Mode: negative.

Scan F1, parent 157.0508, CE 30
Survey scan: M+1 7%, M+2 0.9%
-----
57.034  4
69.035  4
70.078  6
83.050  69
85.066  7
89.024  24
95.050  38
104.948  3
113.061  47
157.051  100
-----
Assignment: Likely formula C7H10O4 ([M-H]-, ion C7H9O4-). Confidence 0.98. RT 1.7 min.
Annotated peaks: m/z 57.034 C3H5O-; m/z 69.035 C4H5O-; m/z 83.050 C5H7O-; m/z 85.066 C5H9O-; m/z 89.024 C3H5O3-; m/z 95.050 C6H7O-; m/z 113.061 C6H9O2-; m/z 157.051 precursor

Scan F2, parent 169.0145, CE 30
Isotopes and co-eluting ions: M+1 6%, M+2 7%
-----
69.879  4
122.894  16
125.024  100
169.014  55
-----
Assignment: Likely formula C7H6O5 ([M-H]-, ion C7H5O5-). Confidence 0.99. RT 2.1 min.
Chance of each structure for C7H6O5 [M-H]-: 0.13 3,4-dihydroxy-5-oxocyclohexa-1,3-diene-1-carboxylic acid, O=C(O)C1=CC(O)=C(O)C(=O)C1; 0.03 Phloroglucinol carboxylic acid, O=C(O)c1c(O)cc(O)cc1O; 0.84 none of these
Annotated peaks: m/z 125.024 C6H5O3-; m/z 169.014 precursor

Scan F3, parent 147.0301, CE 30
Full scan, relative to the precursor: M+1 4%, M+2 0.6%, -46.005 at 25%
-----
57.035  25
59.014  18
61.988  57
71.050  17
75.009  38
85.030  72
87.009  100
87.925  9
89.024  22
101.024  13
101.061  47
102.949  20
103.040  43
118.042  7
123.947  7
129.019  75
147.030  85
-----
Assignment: Ion formula C5H7O5-; adduct and structure open. Confidence 1.00. RT 1.6 min.
Annotated peaks: m/z 57.035 C3H5O-; m/z 59.014 C2H3O2-; m/z 75.009 C2H3O3-; m/z 85.030 C4H5O2-; m/z 87.009 C3H3O3-; m/z 89.024 C3H5O3-; m/z 101.024 C4H5O3-; m/z 103.040 C4H7O3-; m/z 129.019 C5H5O4-; m/z 147.030 precursor

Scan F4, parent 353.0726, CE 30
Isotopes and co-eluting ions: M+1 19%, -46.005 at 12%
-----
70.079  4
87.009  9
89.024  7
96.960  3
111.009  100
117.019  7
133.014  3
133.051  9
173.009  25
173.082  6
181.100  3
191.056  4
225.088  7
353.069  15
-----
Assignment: Ion formula C12H17O12-; adduct and structure open. Confidence 1.00. RT 1.0 min.
Annotated peaks: m/z 87.009 C3H3O3-; m/z 89.024 C3H5O3-; m/z 111.009 C5H3O3-; m/z 117.019 C4H5O4-; m/z 133.051 C5H9O4-; m/z 173.009 C6H5O6-; m/z 173.082 C8H13O4-; m/z 353.069 precursor

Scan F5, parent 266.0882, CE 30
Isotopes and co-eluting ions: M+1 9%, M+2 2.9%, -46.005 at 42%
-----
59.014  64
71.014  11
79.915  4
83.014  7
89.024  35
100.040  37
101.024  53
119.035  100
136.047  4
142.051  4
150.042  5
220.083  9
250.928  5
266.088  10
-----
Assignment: C8H15NO6, seen as [M+HCOO]-. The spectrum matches N-acetylglucosamine, CC(=O)NC1C(O)OC(CO)C(O)C1O (MSI level 2). Ambiguous: N-Acetyl-D-Mannosamine (CC(O)=NC(C=O)C(O)C(O)C(O)CO) fits too. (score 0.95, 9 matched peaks). RT 1.1 min.
Annotated peaks: m/z 59.014 C2H3O2-; m/z 71.014 C3H3O2-; m/z 83.014 C4H3O2-; m/z 89.024 C3H5O3-; m/z 100.040 C4H6NO2-; m/z 101.024 C4H5O3-; m/z 119.035 C4H7O4-; m/z 142.051 C6H8NO3-; m/z 220.083 C8H14NO6-; m/z 266.088 precursor

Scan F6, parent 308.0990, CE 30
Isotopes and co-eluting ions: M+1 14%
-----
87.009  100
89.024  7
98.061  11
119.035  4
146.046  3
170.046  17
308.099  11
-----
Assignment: Putatively N-acetylneuraminate (C11H19NO9, [M-H]-): CC(=O)NC1C(O)CC(O)(C(=O)O)OC1C(O)C(O)CO Alternative with the same formula: Aceneuramic acid (CC(=O)NC(C(O)CC(=O)C(=O)O)C(O)C(O)C(O)CO). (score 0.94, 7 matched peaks). RT 1.1 min.
Annotated peaks: m/z 87.009 C3H3O3-; m/z 89.024 C3H5O3-; m/z 98.061 C5H8NO-; m/z 119.035 C4H7O4-; m/z 170.046 C7H8NO4-; m/z 308.099 precursor

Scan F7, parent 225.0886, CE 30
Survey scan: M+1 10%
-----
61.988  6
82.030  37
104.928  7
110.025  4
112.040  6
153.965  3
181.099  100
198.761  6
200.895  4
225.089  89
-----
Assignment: Likely formula C10H14N2O4 ([M-H]-, ion C10H13N2O4-). Confidence 0.97. RT 2.7 min.
Chance of each structure for C10H14N2O4 [M-H]-: 0.48 Cyclo(Pro-Glu), O=C(O)CCC1NC(=O)C2CCCN2C1=O; 0.09 O=C(O)C1CCC(=O)N1C(=O)C1CCCN1; 0.07 PyroGlu-Pro, O=C1CCC(C(=O)N2CCCC2C(=O)O)N1; 0.04 3-(1-cyclobutyl-2,5-dioxoimidazolidin-4-yl)propanoic acid, O=C(O)CCC1NC(=O)N(C2CCC2)C1=O; 0.32 none of these
Annotated peaks: m/z 82.030 C4H4NO-; m/z 110.025 C5H4NO2-; m/z 112.040 C5H6NO2-; m/z 181.099 C9H13N2O2-; m/z 225.089 precursor

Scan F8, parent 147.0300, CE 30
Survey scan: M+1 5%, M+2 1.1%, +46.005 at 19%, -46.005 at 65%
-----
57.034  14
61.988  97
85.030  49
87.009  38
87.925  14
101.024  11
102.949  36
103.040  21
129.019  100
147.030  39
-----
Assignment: Ion formula C5H7O5-; adduct and structure open. Confidence 1.00. RT 1.1 min.
Annotated peaks: m/z 57.034 C3H5O-; m/z 85.030 C4H5O2-; m/z 87.009 C3H3O3-; m/z 101.024 C4H5O3-; m/z 103.040 C4H7O3-; m/z 129.019 C5H5O4-; m/z 147.030 precursor

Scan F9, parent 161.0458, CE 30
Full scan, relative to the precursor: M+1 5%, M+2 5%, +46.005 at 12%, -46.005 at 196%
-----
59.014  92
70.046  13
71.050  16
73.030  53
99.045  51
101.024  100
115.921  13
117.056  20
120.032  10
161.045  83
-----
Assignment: Ion formula C6H9O5-; adduct and structure open. Confidence 1.00. RT 2.5 min.
Annotated peaks: m/z 59.014 C2H3O2-; m/z 71.050 C4H7O-; m/z 73.030 C3H5O2-; m/z 99.045 C5H7O2-; m/z 101.024 C4H5O3-; m/z 117.056 C5H9O3-; m/z 161.045 precursor

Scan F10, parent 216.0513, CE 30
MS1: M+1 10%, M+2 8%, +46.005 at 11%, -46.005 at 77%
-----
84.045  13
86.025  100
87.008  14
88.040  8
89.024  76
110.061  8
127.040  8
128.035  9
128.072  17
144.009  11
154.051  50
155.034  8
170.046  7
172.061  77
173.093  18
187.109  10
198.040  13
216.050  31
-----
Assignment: Ion formula C8H10NO6-; adduct and structure open. Confidence 1.00. RT 1.3 min.
Annotated peaks: m/z 84.045 C4H6NO-; m/z 86.025 C3H4NO2-; m/z 87.008 C3H3O3-; m/z 88.040 C3H6NO2-; m/z 89.024 C3H5O3-; m/z 110.061 C6H8NO-; m/z 127.040 C6H7O3-; m/z 128.035 C5H6NO3-; m/z 128.072 C6H10NO2-; m/z 154.051 C7H8NO3-; m/z 155.034 C7H7O4-; m/z 170.046 C7H8NO4-; m/z 172.061 C7H10NO4-; m/z 198.040 C8H8NO5-; m/z 216.050 precursor

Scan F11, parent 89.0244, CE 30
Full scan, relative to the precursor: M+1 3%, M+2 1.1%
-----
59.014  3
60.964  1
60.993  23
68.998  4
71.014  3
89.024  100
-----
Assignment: Likely formula C3H6O3 ([M-H]-, ion C3H5O3-). Confidence 0.93. RT 0.3 min.
Chance of each structure for C3H6O3 [M-H]-: 0.36 Lactic acid, CC(O)C(=O)O; 0.11 2-hydroperoxypropanal, CC(C=O)OO; 0.07 Methoxyacetic acid, COCC(=O)O; 0.07 3-hydroxypropionic acid, O=C(O)CCO; 0.05 Glyceraldehyde, O=CC(O)CO; 0.34 none of these
Annotated peaks: m/z 59.014 C2H3O2-; m/z 60.993 CHO3-; m/z 71.014 C3H3O2-; m/z 89.024 precursor

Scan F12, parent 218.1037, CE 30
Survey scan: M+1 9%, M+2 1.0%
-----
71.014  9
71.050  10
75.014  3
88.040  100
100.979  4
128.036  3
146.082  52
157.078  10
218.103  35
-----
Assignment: [M-H]- of C9H17NO5: pantothenic acid, CC(C)(CO)C(O)C(=O)NCCC(=O)O. Class: Organooxygen compounds. Confidence 0.97. RT 1.9 min.
Chance of each structure for C9H17NO5 [M-H]-: 0.97 pantothenic acid, CC(C)(CO)C(O)C(=O)NCCC(=O)O; 0.03 none of these
Annotated peaks: m/z 71.014 C3H3O2-; m/z 71.050 C4H7O-; m/z 88.040 C3H6NO2-; m/z 146.082 C6H12NO3-; m/z 218.103 precursor

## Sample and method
Mass spectrometer: Thermo Scientific Q Exactive Plus
